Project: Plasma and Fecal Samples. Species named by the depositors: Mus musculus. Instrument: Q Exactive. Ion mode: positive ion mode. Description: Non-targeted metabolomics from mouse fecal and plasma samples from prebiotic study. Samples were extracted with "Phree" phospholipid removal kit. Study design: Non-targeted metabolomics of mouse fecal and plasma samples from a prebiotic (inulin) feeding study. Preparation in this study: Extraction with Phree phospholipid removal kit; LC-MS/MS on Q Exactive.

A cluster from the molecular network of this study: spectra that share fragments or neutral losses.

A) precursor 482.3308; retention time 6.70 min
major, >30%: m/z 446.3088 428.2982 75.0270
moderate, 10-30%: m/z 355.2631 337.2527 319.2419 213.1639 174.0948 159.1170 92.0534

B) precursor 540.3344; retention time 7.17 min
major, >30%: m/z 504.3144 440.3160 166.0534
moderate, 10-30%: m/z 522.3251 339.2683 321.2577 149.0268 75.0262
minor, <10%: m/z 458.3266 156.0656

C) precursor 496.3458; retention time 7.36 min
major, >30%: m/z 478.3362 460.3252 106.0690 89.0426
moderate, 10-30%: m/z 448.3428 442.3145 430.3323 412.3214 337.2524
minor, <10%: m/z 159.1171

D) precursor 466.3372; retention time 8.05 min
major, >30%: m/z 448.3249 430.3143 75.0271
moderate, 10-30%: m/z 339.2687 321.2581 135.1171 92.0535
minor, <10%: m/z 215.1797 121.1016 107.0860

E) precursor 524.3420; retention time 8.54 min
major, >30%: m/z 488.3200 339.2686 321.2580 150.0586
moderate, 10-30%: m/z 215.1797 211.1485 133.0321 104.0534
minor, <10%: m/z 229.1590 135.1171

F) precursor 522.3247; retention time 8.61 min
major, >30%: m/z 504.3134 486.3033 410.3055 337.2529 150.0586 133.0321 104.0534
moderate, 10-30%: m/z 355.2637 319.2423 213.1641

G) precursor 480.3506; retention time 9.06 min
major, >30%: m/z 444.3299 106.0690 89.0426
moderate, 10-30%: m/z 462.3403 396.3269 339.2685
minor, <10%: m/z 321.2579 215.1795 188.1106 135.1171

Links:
G to E: +43.9914, +CO2
E to B: +15.9924, +O
D to E: +58.0048, +C2H2O2
F to E: +2.0173, +H2
G to C: +15.9952, +O
A to C: +14.0150, +CH2

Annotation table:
E: Neutral losses: H4O2 (two waters) to 488.3200. C29H49NO5S, seen as [M+H]+. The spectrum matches Met-DCA, C12CC(O)C3(C)C(C(C)CCC(=O)NC(CCSC)C(=O)O)CCC3C1CCC1CC(O)CCC12C (MSI level 2). The isomer Met-HDCA (CSCCC(NC(=O)CCC(C)C1CCC2C3CC(O)C4CC(O)CCC4(C)C3CCC12C)C(=O)O) fits about as well.
G: Fragments: 444.3299 C28H46NOS+, 106.0690 C4H12NS+. Ion C28H50NO3S+, likely [M+H]+ of C28H49NO3S; structure open. Estimated probability 0.99.
B: Peaks explained: 522.3251 C29H48NO5S+, 504.3144 C29H46NO4S+, 440.3160 C28H42NO3+, 166.0534 C5H12NO3S+. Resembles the [M+H]+ spectrum of Met-HDCA (CSCCC(NC(=O)CCC(C)C1CCC2C3CC(O)C4CC(O)CCC4(C)C3CCC12C)C(=O)O, m/z 524.3404); the precursor differs by +O. That gives C29H49NO6S ([M+H]+). Suggests an extra oxygen (hydroxylated or oxidized form). Treat the relationship as a lead only.
D: Ion C27H48NO3S+, likely [M+H]+ of C27H47NO3S; structure open.
F: Tentative composition C29H48NO5S+.
C: Level 3: related to the [M+H]+ ion of Met-bMCA, CSCCC(NC(=O)CCC(C)C1CCC2C3C(O)C(O)C4CC(O)CCC4(C)C3CCC12C)C(=O)O, with -CO2 (-43.9898 Da). So [M+H]+ of C28H49NO4S. The link is tentative.
A: Assigned ions: 446.3088 C27H44NO2S+, 428.2982 C27H42NOS+, 337.2527 C24H33O+, 174.0948 C8H16NOS+, 92.0534 C3H10NS+, 75.0270 C3H7S+. Ion C27H48NO4S+, likely [M+H]+ of C27H47NO4S; structure open. Class: Steroids and steroid derivatives. Estimated probability 0.96.
